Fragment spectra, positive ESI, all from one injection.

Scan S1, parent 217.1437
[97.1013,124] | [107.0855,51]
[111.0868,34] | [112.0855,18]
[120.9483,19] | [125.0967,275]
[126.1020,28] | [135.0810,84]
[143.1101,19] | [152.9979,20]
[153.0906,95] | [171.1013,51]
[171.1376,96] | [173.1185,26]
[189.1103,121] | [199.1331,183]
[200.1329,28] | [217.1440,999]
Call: Level 3: related to the [M+H]+ ion of Diethyl azelate, CCOC(=O)CCCCCCCC(=O)OCC, with -C2H4 (-28.0313 Da). (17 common, 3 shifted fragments) Formula C11H20O4, [M+H]+. Treat the relationship as a lead only. RT = 266 s.
Peaks: 97.1013 C7H13+; 107.0855 C8H11+; 125.0967 C8H13O+; 135.0810 C9H11O+; 153.0906 C9H13O2+; 171.1013 C9H15O3+; 171.1376 C10H19O2+; 173.1185 C9H17O3+; 189.1103 C9H17O4+; 199.1331 C11H19O3+; 217.1440 C11H21O4+ precursor

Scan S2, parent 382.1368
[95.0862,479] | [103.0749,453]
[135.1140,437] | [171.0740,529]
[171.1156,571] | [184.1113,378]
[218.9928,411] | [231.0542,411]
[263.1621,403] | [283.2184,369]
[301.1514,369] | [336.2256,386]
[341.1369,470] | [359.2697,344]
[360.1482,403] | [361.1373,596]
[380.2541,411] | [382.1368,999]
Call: Unknown. RT = 338 s

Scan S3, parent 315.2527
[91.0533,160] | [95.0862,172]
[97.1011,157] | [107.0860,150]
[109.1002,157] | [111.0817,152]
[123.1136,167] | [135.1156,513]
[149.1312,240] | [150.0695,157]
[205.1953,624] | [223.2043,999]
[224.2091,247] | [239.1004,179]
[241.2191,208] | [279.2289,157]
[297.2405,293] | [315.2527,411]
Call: Composition C18H35O4+; not identified further. Class: Glycerolipids. RT = 399 s.
Peaks: 91.0533 C7H7+; 95.0862 C7H11+; 97.1011 C7H13+; 107.0860 C8H11+; 109.1002 C8H13+; 111.0817 C7H11O+; 135.1156 C10H15+; 149.1312 C11H17+; 205.1953 C15H25+; 223.2043 C15H27O+; 297.2405 C18H33O3+; 315.2527 C18H35O4+ precursor

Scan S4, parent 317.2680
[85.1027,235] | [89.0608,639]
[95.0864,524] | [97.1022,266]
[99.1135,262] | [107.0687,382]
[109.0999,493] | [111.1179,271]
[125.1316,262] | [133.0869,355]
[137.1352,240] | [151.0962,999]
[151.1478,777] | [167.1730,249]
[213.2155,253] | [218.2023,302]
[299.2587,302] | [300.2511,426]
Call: Likely formula C18H36O4 ([M+H]+, ion C18H37O4+). RT = 414 s.
Peaks: 95.0864 C7H11+; 97.1022 C7H13+; 107.0687 C4H11O3+; 109.0999 C8H13+; 111.1179 C8H15+; 125.1316 C9H17+; 151.0962 C6H15O4+; 151.1478 C11H19+; 299.2587 C18H35O3+

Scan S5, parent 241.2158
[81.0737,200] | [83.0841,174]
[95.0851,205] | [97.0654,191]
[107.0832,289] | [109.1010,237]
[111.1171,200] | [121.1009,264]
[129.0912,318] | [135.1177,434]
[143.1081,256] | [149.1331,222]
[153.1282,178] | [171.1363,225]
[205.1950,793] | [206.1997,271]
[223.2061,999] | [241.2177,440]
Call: Composition C15H29O2+; not identified further. RT = 421 s.
Peaks: 83.0841 C6H11+; 95.0851 C7H11+; 97.0654 C6H9O+; 109.1010 C8H13+; 111.1171 C8H15+; 121.1009 C9H13+; 129.0912 C7H13O2+; 153.1282 C10H17O+; 171.1363 C10H19O2+; 205.1950 C15H25+; 223.2061 C15H27O+; 241.2177 C15H29O2+ precursor

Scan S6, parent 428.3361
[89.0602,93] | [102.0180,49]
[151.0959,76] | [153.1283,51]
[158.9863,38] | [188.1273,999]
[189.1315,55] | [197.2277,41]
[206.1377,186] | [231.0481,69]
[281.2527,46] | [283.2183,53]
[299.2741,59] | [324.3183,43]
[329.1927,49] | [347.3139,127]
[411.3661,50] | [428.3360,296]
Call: Ion formula probably C24H46NO5+. RT = 423 s.
Peaks: 102.0180 C3H4NO3+; 151.0959 C6H15O4+; 153.1283 C10H17O+; 188.1273 C9H18NO3+; 197.2277 C14H29+; 206.1377 C9H20NO4+; 299.2741 C22H35+; 347.3139 C20H43O4+; 428.3360 C24H46NO5+ precursor

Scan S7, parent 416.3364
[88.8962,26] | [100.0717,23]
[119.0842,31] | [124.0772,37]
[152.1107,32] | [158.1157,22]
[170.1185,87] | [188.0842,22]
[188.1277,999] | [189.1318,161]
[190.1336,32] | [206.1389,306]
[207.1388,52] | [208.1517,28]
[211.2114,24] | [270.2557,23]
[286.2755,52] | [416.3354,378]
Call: Likely formula C23H45NO5 ([M+H]+, ion C23H46NO5+). Class: Fatty Acyls. RT = 433 s.
Peaks: 170.1185 C9H16NO2+; 188.1277 C9H18NO3+; 206.1389 C9H20NO4+; 207.1388 C13H19O2+; 286.2755 C17H36NO2+; 416.3354 C23H46NO5+ precursor
Structure candidates for C23H45NO5 [M+H]+, most likely first: CCCCCCCCCCCCCC(=O)OCCCNC(=O)C(O)C(C)(C)CO (in silico), p=0.14; not listed, p=0.86

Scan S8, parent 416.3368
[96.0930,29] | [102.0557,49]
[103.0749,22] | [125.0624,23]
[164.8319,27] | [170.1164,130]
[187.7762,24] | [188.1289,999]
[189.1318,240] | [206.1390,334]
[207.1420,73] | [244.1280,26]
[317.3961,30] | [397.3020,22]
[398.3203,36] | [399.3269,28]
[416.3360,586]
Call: Likely formula C23H45NO5 ([M+H]+, ion C23H46NO5+). Class: Fatty Acyls. RT = 434 s.
Peaks: 102.0557 C4H8NO2+; 170.1164 C9H16NO2+; 188.1289 C9H18NO3+; 206.1390 C9H20NO4+; 416.3360 C23H46NO5+ precursor
Structure candidates for C23H45NO5 [M+H]+, most likely first: CCCCCCCCCCCCCC(=O)OCCCNC(=O)C(O)C(C)(C)CO (in silico), p=0.14; not listed, p=0.86

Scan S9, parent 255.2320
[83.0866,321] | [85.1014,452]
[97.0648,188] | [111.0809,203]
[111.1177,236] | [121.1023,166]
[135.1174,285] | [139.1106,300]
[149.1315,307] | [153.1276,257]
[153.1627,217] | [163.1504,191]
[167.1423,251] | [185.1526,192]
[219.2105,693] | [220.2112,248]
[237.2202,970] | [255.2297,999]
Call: Composition C16H31O2+; not identified further. RT = 442 s.
Peaks: 83.0866 C6H11+; 85.1014 C6H13+; 97.0648 C6H9O+; 111.0809 C7H11O+; 111.1177 C8H15+; 121.1023 C9H13+; 135.1174 C10H15+; 139.1106 C9H15O+; 153.1276 C10H17O+; 153.1627 C11H21+; 167.1423 C11H19O+; 185.1526 C11H21O2+; 219.2105 C16H27+; 237.2202 C16H29O+; 255.2297 C16H31O2+ precursor

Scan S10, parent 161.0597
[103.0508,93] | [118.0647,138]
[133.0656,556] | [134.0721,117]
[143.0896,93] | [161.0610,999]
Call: Composition C10H9O2+; not identified further. Possibly formed in the source. RT = 446 s.
Peaks: 133.0656 C9H9O+; 161.0610 C10H9O2+ precursor

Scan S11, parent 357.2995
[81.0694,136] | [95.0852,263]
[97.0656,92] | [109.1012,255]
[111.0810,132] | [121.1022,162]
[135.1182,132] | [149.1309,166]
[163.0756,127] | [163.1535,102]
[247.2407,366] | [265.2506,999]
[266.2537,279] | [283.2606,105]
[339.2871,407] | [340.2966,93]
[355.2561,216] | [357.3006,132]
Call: Level 3: C21H40O4 | [M+H]+ | MG 18:1 or isomer. Double-bond position and branching are not determined. Compound class: monoacylglycerol. RT = 451 s.
Peaks: 81.0694 C6H9+; 95.0852 C7H11+; 97.0656 C6H9O+; 109.1012 C8H13+; 111.0810 C7H11O+; 121.1022 C9H13+; 135.1182 C10H15+; 149.1309 C11H17+; 247.2407 C18H31+; 265.2506 C18H33O+; 283.2606 C18H35O2+; 339.2871 C21H39O3+; 357.3006 C21H41O4+ precursor

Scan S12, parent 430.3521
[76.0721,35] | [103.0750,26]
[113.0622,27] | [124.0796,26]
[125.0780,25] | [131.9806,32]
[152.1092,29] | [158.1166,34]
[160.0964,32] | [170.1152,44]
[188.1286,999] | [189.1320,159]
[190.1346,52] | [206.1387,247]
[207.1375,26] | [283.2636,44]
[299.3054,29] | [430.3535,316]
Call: Likely formula C24H47NO5 ([M+H]+, ion C24H48NO5+). Class: Fatty Acyls. RT = 454 s.
Peaks: 188.1286 C9H18NO3+; 206.1387 C9H20NO4+; 283.2636 C18H35O2+; 430.3535 C24H48NO5+ precursor

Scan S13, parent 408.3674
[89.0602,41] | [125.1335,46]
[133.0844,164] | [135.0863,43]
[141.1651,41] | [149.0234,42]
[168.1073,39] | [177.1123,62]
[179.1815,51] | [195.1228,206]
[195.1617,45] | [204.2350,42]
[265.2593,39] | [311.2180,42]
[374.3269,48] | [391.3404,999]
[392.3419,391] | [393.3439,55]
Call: Likely formula C22H46O5 ([M+NH4]+, ion C22H50NO5+). RT = 457 s.
Peaks: 125.1335 C9H17+; 195.1228 C8H19O5+; 374.3269 C21H44NO4+; 391.3404 C22H47O5+
Structure candidates for C22H46O5 [M+NH4]+, most likely first: 2-[2-[2-(2-tetradecoxyethoxy)ethoxy]ethoxy]ethanol, CCCCCCCCCCCCCCOCCOCCOCCOCCO, p=0.45; CCCCCCCCCCC(C)CCOCCOCCOCCOCCO (in silico), p=0.03; not listed, p=0.52

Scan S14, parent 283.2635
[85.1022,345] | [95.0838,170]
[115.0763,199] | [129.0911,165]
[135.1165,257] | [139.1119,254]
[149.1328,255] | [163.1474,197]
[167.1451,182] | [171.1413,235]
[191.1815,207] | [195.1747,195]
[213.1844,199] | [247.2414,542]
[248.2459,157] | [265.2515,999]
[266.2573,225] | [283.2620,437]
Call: Composition C18H35O2+; not identified further. RT = 480 s.
Peaks: 85.1022 C6H13+; 115.0763 C6H11O2+; 129.0911 C7H13O2+; 135.1165 C10H15+; 139.1119 C9H15O+; 149.1328 C11H17+; 195.1747 C13H23O+; 213.1844 C13H25O2+; 247.2414 C18H31+; 265.2515 C18H33O+; 283.2620 C18H35O2+ precursor

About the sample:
Source: Homo sapiens
Acquired on: maXis
Time: week 5.5
Clinical group: healthy
Method: C18 positive ESI, maXis Q-TOF
Material: skin swab, Face
Treatment: common beauty products applied
Project: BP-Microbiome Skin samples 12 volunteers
